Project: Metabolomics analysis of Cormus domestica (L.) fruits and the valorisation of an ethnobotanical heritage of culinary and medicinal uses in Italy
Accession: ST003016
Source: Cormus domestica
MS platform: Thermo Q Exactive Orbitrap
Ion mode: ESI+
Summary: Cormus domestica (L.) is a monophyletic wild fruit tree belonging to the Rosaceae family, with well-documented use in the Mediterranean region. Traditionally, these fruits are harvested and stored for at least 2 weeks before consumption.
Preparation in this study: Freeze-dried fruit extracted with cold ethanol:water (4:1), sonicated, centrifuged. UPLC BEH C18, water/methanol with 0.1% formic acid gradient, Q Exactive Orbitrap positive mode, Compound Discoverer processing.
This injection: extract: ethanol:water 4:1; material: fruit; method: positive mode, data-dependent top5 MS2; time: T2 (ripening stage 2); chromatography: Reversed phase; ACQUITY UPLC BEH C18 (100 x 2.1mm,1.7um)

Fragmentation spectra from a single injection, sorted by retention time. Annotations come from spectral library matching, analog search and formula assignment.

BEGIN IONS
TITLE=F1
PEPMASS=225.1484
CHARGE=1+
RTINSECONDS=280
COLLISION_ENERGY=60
55.054 9 C4H7+
67.054 45 C5H7+
79.054 8 C6H7+
81.070 7 C6H9+
91.054 16 C7H7+
93.070 12 C7H9+
95.049 7 C6H7O+
95.086 100 C7H11+
105.070 9 C8H9+
107.086 8 C8H11+
119.086 15 C9H11+
123.081 26 C8H11O+
135.117 8 C10H15+ (C3H6O3 lost)
149.096 12 C10H13O+ (C3H8O2 lost)
END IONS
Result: Ion C13H21O3+, likely [M+H]+ of C13H20O3; structure open. Estimated probability 0.85.

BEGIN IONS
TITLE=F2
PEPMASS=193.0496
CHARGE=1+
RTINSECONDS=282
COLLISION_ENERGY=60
59.049 2
67.018 13 C4H3O+
68.997 6 C3HO2+
81.034 2 C5H5O+
85.028 6 C4H5O2+
91.018 2
91.054 3 C7H7+
119.049 2 C8H7O+ (C2H2O3 lost)
125.060 3
147.044 4 C9H7O2+ (CH2O2 lost)
151.039 3 C8H7O3+ (C2H2O lost)
153.018 8 C7H5O4+ (C3H4 lost)
169.050 2
193.050 100 C10H9O4+ (precursor)
END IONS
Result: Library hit: Noreugenin; C10H8O4; [M+H]+; c12c(O)cc(O)cc1oc(C)cc2=O. Class: Organoheterocyclic compounds > Benzopyrans.

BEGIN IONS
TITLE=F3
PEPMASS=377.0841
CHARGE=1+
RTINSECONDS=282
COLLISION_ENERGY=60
69.034 8 C4H5O+
85.028 5 C4H5O2+
185.042 31 C6H10NaO5+
215.032 100 C10H8NaO4+
377.084 91 C16H18NaO9+ (precursor)
END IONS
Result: Ion C16H18NaO9+, likely [M+Na]+ of C16H18O9; structure open. Estimated probability 0.98.

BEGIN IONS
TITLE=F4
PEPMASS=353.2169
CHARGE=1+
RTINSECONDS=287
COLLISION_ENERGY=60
67.054 54 C5H7+
69.070 13 C5H9+
71.049 29 C4H7O+
79.054 14 C6H7+
81.070 100 C6H9+
85.028 10 C4H5O2+
85.065 12 C5H9O+
95.086 93 C7H11+
109.101 7 C8H13+
137.133 13 C10H17+
155.143 32 C10H19O+
173.154 38 C10H21O2+
209.079 6
265.141 11
END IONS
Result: Ion C16H33O8+, likely [M+H]+ of C16H32O8; structure open. Class: Fatty Acyls. Estimated probability 0.99.

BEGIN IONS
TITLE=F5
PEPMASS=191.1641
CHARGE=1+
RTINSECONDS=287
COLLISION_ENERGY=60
55.054 10 C4H7+
67.054 64 C5H7+
69.070 14 C5H9+
71.049 29 C4H7O+
79.054 18 C6H7+
81.070 100 C6H9+
85.065 9 C5H9O+
93.070 6 C7H9+ (C3H14O3 lost)
95.086 93 C7H11+ (C3H12O3 lost)
96.963 6
97.028 5
109.101 7 C8H13+ (C2H10O3 lost)
137.133 8 C10H17+ (3 H2O lost)
155.143 10 C10H19O+ (2 H2O lost)
END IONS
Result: Ion C10H23O3+, likely [M+H]+ of C10H22O3; structure open. Estimated probability 0.99.

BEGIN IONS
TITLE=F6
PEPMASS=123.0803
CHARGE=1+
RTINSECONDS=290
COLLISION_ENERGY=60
57.070 5 C4H9+ (C4H2O lost)
67.054 28 C5H7+ (C3H4O lost)
72.937 8
79.054 23 C6H7+ (C2H4O lost)
80.050 33
81.070 90 C6H9+ (C2H2O lost)
90.948 7
93.070 5 C7H9+ (CH2O lost)
95.049 16 C6H7O+ (C2H4 lost)
95.086 25 C7H11+ (CO lost)
96.044 12
105.045 6
108.057 6
123.081 100 C8H11O+ (precursor)
END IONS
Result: Ion C8H11O+, likely [M+H]+ of C8H10O; structure open. Estimated probability 0.94.
Candidates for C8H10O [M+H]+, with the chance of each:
- 4-Ethylphenol, CCc1ccc(O)cc1 (7%)
- 1-Phenylethanol, CC(O)c1ccccc1 (7%)
- 2-Ethylphenol, CCc1ccccc1O (4%)
- 2-Methylbenzyl alcohol, Cc1ccccc1CO (3%)
- something else (79%)

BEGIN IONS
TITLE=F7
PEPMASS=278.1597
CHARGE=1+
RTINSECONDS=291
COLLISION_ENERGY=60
55.054 7 C4H7+
57.034 7 C3H5O+
59.049 5 C3H7O+
69.070 19 C5H9+
79.054 13 C6H7+
81.070 5 C6H9+
97.065 100 C6H9O+
101.060 8 C5H9O2+
109.065 7 C7H9O+
115.075 55 C6H11O2+
123.080 13 C8H11O+
125.060 18 C7H9O2+
143.071 5 C7H11O3+
END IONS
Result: Ion formula C12H24NO6+; adduct and structure open. Estimated probability 0.99.

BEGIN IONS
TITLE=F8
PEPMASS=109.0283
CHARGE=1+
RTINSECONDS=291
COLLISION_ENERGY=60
53.039 39 C4H5+ (C2O2 lost)
55.018 12 C3H3O+ (C3H2O lost)
65.039 5 C5H5+ (CO2 lost)
67.054 39
79.054 31
81.034 100 C5H5O+ (CO lost)
81.070 45
94.041 7
109.029 47 C6H5O2+ (precursor)
END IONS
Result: Ion formula C6H5O2+; adduct and structure open. Estimated probability 1.00.
Candidates, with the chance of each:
- 5-Hydroxymethyl-2-furancarboxaldehyde, O=Cc1ccc(CO)o1 as [M+H-H2O]+ (21%)
- 1,4-benzoquinone, O=C1C=CC(=O)C=C1 as [M+H]+ (4%)
- something else (75%)

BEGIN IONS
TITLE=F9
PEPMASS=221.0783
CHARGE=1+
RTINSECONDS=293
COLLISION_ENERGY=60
56.965 8
84.960 11
87.044 24 C4H7O2+
91.054 10 C7H7+
93.070 9 C7H9+
97.029 8 C5H5O2+
105.070 8 C8H9+
111.044 6 C6H7O2+
118.042 5
119.086 5 C9H11+
161.060 29 C10H9O2+ (H5NaO2 lost)
177.089 83 C9H14NaO2+ (CO2 lost)
203.053 13
221.079 100 C10H14NaO4+ (precursor)
END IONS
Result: Ion C10H14NaO4+, likely [M+Na]+ of C10H14O4; structure open. Estimated probability 0.96.

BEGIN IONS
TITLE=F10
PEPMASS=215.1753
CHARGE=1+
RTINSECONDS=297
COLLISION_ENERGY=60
57.070 5 C4H9+
69.070 5 C5H9+
79.054 6 C6H7+
114.091 100 C6H12NO+
131.118 5 C6H15N2O+ (C5H8O lost)
END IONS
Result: Ion C11H23N2O2+, likely [M+H]+ of C11H22N2O2; structure open. Estimated probability 0.99.
Candidates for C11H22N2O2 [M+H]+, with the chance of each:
- 6-(pentanoylamino)hexanamide, CCCCC(=O)NCCCCCC(N)=O (43%)
- something else (57%)

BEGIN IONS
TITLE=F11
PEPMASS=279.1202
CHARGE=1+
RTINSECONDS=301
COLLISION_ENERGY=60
56.965 3
65.038 1 C5H5+
69.033 1 C4H5O+
84.960 3
98.976 2
116.986 1
121.040 1
149.024 5 C8H5O3+
158.997 1
177.007 2
191.104 13 C10H16NaO2+ (C3H4O3 lost)
233.115 4 C12H18NaO3+ (CH2O2 lost)
261.109 2 C13H18NaO4+ (H2O lost)
279.121 100 C13H20NaO5+ (precursor)
END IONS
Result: Ion formula C13H20NaO5+; adduct and structure open. Another ion of the same compound would help confirm this. Estimated probability 0.98.

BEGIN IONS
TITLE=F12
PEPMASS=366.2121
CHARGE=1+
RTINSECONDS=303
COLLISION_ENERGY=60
67.054 73 C5H7+
71.049 74 C4H7O+
79.054 30 C6H7+
81.070 61 C6H9+
85.028 20 C4H5O2+
85.065 100 C5H9O+
91.054 49 C7H7+
105.070 52 C8H9+
107.086 36 C8H11+
109.101 56 C8H13+
133.101 79 C10H13+
151.112 68 C10H15O+
169.122 74 C10H17O2+
187.133 88 C10H19O3+
END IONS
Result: Ion C16H32NO8+, likely [M+NH4]+ of C16H28O8; structure open. Estimated probability 0.98.

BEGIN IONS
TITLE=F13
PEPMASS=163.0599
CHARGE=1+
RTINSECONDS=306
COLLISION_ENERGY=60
57.034 31 C3H5O+
69.034 100 C4H5O+ (C2H6O4 lost)
73.028 20 C3H5O2+ (C3H6O3 lost)
83.013 17 C4H3O2+ (C2H8O3 lost)
84.960 57
85.028 89 C4H5O2+ (C2H6O3 lost)
97.029 28 C5H5O2+ (CH6O3 lost)
99.044 30 C5H7O2+ (CH2O2 + H2O lost)
100.958 18
102.968 19
103.054 42
117.055 23 C5H9O3+ (CH2O2 lost)
127.039 25 C6H7O3+ (2 H2O lost)
131.049 23
END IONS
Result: Ion formula C6H11O5+; adduct and structure open. Estimated probability 1.00.

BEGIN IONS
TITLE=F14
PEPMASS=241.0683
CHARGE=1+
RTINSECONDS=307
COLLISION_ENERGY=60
53.066 6
57.034 9 C3H5O+
59.995 6
61.894 7
159.065 66 C7H11O4+ (C2H3NaO2 lost)
181.047 100 C7H10NaO4+ (C2H4O2 lost)
227.211 10
241.069 46 C9H14NaO6+ (precursor)
END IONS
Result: [M+Na]+ of C9H14O6: triacetin, CC(=O)OCC(COC(C)=O)OC(C)=O. Class: Glycerolipids. Estimated probability 0.92.
Candidates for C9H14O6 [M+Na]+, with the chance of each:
- triacetin, CC(=O)OCC(COC(C)=O)OC(C)=O (92%)
- something else (8%)

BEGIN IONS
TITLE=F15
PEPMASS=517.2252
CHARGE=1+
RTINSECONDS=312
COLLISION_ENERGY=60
355.174 1 C16H28NaO7+
363.092 1 C14H19O11+
365.106 3 C12H22NaO11+
517.226 100 C22H38NaO12+ (precursor)
END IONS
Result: Ion formula C22H38NaO12+; adduct and structure open. Estimated probability 0.99.

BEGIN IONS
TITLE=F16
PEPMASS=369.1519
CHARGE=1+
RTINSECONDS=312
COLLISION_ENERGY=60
185.042 39 C6H10NaO5+
189.089 5 C10H14NaO2+
207.099 100 C10H16NaO3+
209.079 6 C9H14NaO4+
369.152 14 C16H26NaO8+ (precursor)
END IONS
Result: Ion C16H26NaO8+, likely [M+Na]+ of C16H26O8; structure open. Estimated probability 1.00.

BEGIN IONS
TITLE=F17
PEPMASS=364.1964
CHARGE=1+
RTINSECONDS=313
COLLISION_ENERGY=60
69.034 6 C4H5O+
75.044 10 C3H7O2+
79.054 13 C6H7+
81.070 9 C6H9+
85.028 12 C4H5O2+
91.054 26 C7H7+
93.070 100 C7H9+
95.049 17 C6H7O+
105.045 15
105.070 11 C8H9+
111.081 13 C7H11O+
121.101 71 C9H13+
139.112 10 C9H15O+
167.107 11
END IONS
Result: C16H26O8, seen as [M+NH4]+. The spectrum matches [(2S,3R,4S,5S,6R)-3,4,5-trihydroxy-6-(hydroxymethyl)oxan-2-yl] (2E,6E)-8-hydroxy-2,6-dimethylocta-2,6-dienoate, CC(=CCO)CCC=C(C)C(=O)OC1OC(CO)C(O)C(O)C1O (MSI level 2). Regioisomers cannot be ruled out by MS2.

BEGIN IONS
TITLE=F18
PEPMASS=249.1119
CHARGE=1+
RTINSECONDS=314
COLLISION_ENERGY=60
91.054 25 C7H7+
115.054 44 C9H7+
116.062 26 C9H8+•
128.062 38 C10H8+•
129.070 42 C10H9+
131.086 24 C10H11+
141.070 43 C11H9+
144.057 26 C10H8O+•
157.065 20 C11H9O+ (C3H8O3 lost)
159.080 37 C11H11O+ (C3H6O3 lost)
170.073 14 C12H10O+•
187.076 26 C12H11O2+ (C2H6O2 lost)
204.079 14 C12H12O3+•
249.112 100 C14H17O4+ (precursor)
END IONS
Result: Ion formula C14H17O4+; adduct and structure open. Estimated probability 1.00.

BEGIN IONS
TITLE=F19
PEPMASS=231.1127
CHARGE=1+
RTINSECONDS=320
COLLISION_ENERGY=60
130.065 56 C9H8N+
143.073 27 C10H9N+•
144.081 95 C10H10N+ (C3H5NO2 lost)
155.061 25 C10H7N2+ (C3H8O2 lost)
158.084 51 C10H10N2+•
158.097 32 C11H12N+ (C2H3NO2 lost)
159.092 43 C10H11N2+ (C3H4O2 lost)
167.073 24 C12H9N+•
168.081 55 C12H10N+ (CH5NO2 lost)
170.097 39 C12H12N+ (CH3NO2 lost)
172.076 46 C11H10NO+ (C2H5NO lost)
187.123 54 C12H15N2+ (CO2 lost)
214.086 100 C13H12NO2+ (NH3 lost)
231.113 22 C13H15N2O2+ (precursor)
END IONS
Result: Ion C13H15N2O2+, likely [M+H]+ of C13H14N2O2; structure open. Estimated probability 0.83.

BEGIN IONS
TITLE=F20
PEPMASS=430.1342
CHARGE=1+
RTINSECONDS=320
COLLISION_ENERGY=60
79.054 5 C6H7+
89.039 46 C7H5+
107.049 5 C7H7O+
117.034 23 C8H5O+
135.044 40 C8H7O2+
145.029 17 C9H5O2+
163.039 100 C9H7O3+
251.055 28 C12H11O6+
END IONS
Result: Ion C18H24NO11+, likely [M+NH4]+ of C18H20O11; structure open. Estimated probability 0.99.

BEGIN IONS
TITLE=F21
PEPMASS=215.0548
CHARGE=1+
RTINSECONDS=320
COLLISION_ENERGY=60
53.039 27 C4H5+
71.049 8 C4H7O+
81.034 31 C5H5O+
81.070 5 C6H9+
85.028 13 C4H5O2+
95.049 5 C6H7O+
99.044 47 C5H7O2+
109.029 100 C6H5O2+
123.080 5
127.039 38 C6H7O3+ (C3H4O3 lost)
169.050 10 C8H9O4+ (CH2O2 lost)
173.045 8 C7H9O5+ (C2H2O lost)
197.045 27 C9H9O5+ (H2O lost)
215.055 17 C9H11O6+ (precursor)
END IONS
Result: Ion C9H11O6+, likely [M+H]+ of C9H10O6; structure open. Estimated probability 0.71.

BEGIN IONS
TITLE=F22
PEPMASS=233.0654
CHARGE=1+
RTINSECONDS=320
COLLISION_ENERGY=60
53.039 10 C4H5+
67.054 4 C5H7+
71.049 7 C4H7O+
81.033 11 C5H5O+
81.070 5 C6H9+
85.029 7 C4H5O2+
99.044 23 C5H7O2+
103.039 29 C4H7O3+
109.029 29 C6H5O2+
127.039 26 C6H7O3+
131.034 100 C5H7O4+
197.044 4 C9H9O5+ (2 H2O lost)
215.055 5 C9H11O6+ (H2O lost)
216.093 4
END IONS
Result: Ion formula C9H13O7+; adduct and structure open. Estimated probability 0.93.

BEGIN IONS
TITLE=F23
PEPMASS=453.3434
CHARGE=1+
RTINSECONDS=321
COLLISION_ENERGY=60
69.070 32 C5H9+
79.054 20 C6H7+
96.081 49 C6H10N+
97.065 4 C6H9O+
113.107 19 C6H13N2+
114.091 100 C6H12NO+
209.165 20 C12H21N2O+
226.191 5 C12H24N3O+
227.175 5 C12H23N2O2+
228.160 5 C12H22NO3+
322.249 21 C18H32N3O2+
435.333 43 C24H43N4O3+ (H2O lost)
453.344 35 C24H45N4O4+ (precursor)
END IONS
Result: Ion formula C24H45N4O4+; adduct and structure open. Estimated probability 0.99.

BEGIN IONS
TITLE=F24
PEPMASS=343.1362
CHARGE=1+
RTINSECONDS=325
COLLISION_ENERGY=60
85.029 1 C4H5O2+
93.037 3
123.042 5 C5H8NaO2+
138.066 1
143.032 2 C4H8NaO4+
181.084 33 C8H14NaO3+
183.064 2 C7H12NaO4+
185.042 9 C6H10NaO5+
203.053 30 C6H12NaO6+
211.095 3 C9H16NaO4+
244.309 2
255.122 3
259.842 2
343.137 100 C14H24NaO8+ (precursor)
END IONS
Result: Ion C14H24NaO8+, likely [M+Na]+ of C14H24O8; structure open. Estimated probability 0.97.

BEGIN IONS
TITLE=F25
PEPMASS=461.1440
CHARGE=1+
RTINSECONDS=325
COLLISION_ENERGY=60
79.054 5 C6H7+
95.049 7 C6H7O+
105.045 6
107.049 100 C7H7O+
205.050 7 C11H9O4+
206.057 4
235.061 8 C12H11O5+
311.092 6 C18H15O5+
341.103 16 C19H17O6+
365.102 6 C21H17O6+ (C2H8O4 lost)
395.113 4 C22H19O7+ (CH6O3 lost)
425.124 8 C23H21O8+ (2 H2O lost)
443.133 5 C23H23O9+ (H2O lost)
END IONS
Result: Ion C23H25O10+, likely [M+H]+ of C23H24O10; structure open. Estimated probability 0.98.

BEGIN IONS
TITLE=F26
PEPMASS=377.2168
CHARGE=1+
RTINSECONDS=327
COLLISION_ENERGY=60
67.054 27 C5H7+
71.049 100 C4H7O+
79.054 26 C6H7+
81.070 23 C6H9+
91.054 36 C7H7+
93.070 19 C7H9+
95.049 9 C6H7O+
95.086 14 C7H11+
97.065 18 C6H9O+
105.070 18 C8H9+
119.086 12 C9H11+
133.101 11 C10H13+
135.117 12 C10H15+
161.133 11 C12H17+
END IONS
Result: Ion C18H33O8+, likely [M+H]+ of C18H32O8; structure open. Estimated probability 0.95.

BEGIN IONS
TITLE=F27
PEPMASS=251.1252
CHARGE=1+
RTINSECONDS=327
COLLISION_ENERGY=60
56.965 3
59.049 5 C3H7O+
79.054 3 C6H7+
97.008 4
111.005 9 C3H4NaO3+
119.019 3
121.008 4
163.109 41 C9H16NaO+ (C3H4O3 lost)
167.107 3 C10H15O2+ (C2H5NaO2 lost)
189.125 5 C11H18NaO+ (CH2O3 lost)
205.120 17 C11H18NaO2+ (CH2O2 lost)
206.981 4
233.115 14 C12H18NaO3+ (H2O lost)
251.126 100 C12H20NaO4+ (precursor)
END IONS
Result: Ion C12H20NaO4+, likely [M+Na]+ of C12H20O4; structure open. Estimated probability 0.91.

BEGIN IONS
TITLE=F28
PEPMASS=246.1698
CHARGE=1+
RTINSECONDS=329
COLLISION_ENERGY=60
67.054 23 C5H7+
79.054 23 C6H7+
81.070 44 C6H9+
83.086 17 C6H11+
85.065 39 C5H9O+
91.054 24 C7H7+
107.086 68 C8H11+
109.065 56 C7H9O+
123.117 64 C9H15+
135.081 100 C9H11O+
165.128 28 C11H17O+ (CH7NO3 lost)
175.112 27 C12H15O+ (H9NO3 lost)
183.138 21 C11H19O2+ (CH5NO2 lost)
193.123 68 C12H17O2+ (2 H2O + NH3 lost)
END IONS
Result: Ion formula C12H24NO4+; adduct and structure open. Estimated probability 1.00.

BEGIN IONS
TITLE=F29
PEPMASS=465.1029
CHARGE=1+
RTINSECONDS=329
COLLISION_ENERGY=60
61.029 15 C2H5O2+
68.997 7 C3HO2+
69.034 4 C4H5O+
85.028 10 C4H5O2+
91.039 5 C3H7O3+
97.028 7 C5H5O2+
137.024 10 C7H5O3+
153.018 15 C7H5O4+
201.055 5 C12H9O3+
229.050 11 C13H9O4+
257.045 5 C14H9O5+
303.051 100 C15H11O7+
END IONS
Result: [M+H]+, C21H20O12, O=c1c(OC2OC(CO)C(O)C(O)C2O)c(-c2ccc(O)c(O)c2)oc2cc(O)cc(O)c12, Hyperoside [level 2] No standard was run, so an isomer is possible.

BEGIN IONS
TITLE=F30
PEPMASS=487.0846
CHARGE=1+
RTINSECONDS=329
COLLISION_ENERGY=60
185.042 84 C6H10NaO5+
324.025 31 C15H9NaO7+•
325.033 42 C15H10NaO7+
487.086 100 C21H20NaO12+ (precursor)
END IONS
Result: Ion formula C21H20NaO12+; adduct and structure open. Class: Flavonoids. Estimated probability 1.00.

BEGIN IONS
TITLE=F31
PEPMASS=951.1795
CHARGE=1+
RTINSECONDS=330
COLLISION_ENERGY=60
185.042 23 C6H10NaO5+
325.032 15 C15H10NaO7+
487.085 100 C21H20NaO12+
END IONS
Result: Ion formula C42H40NaO24+; adduct and structure open. Class: Flavonoids. Estimated probability 0.98.

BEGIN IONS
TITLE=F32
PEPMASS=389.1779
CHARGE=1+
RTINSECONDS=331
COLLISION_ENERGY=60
185.042 15 C6H10NaO5+
203.053 19 C6H12NaO6+
227.126 100 C10H20NaO4+
389.177 88 C16H30NaO9+ (precursor)
END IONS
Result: Ion C16H30NaO9+, likely [M+Na]+ of C16H30O9; structure open. Class: Fatty Acyls. Estimated probability 0.96.

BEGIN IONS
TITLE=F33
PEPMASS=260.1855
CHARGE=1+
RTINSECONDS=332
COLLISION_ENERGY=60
51.956 35
55.935 37
58.065 86 C3H8N+
67.054 42 C5H7+
69.070 43 C5H9+
95.086 47 C7H11+
97.029 81 C5H5O2+
97.065 100 C6H9O+
115.076 43 C6H11O2+
140.083 41
END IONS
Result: Ion formula C13H26NO4+; adduct and structure open. Estimated probability 0.98.
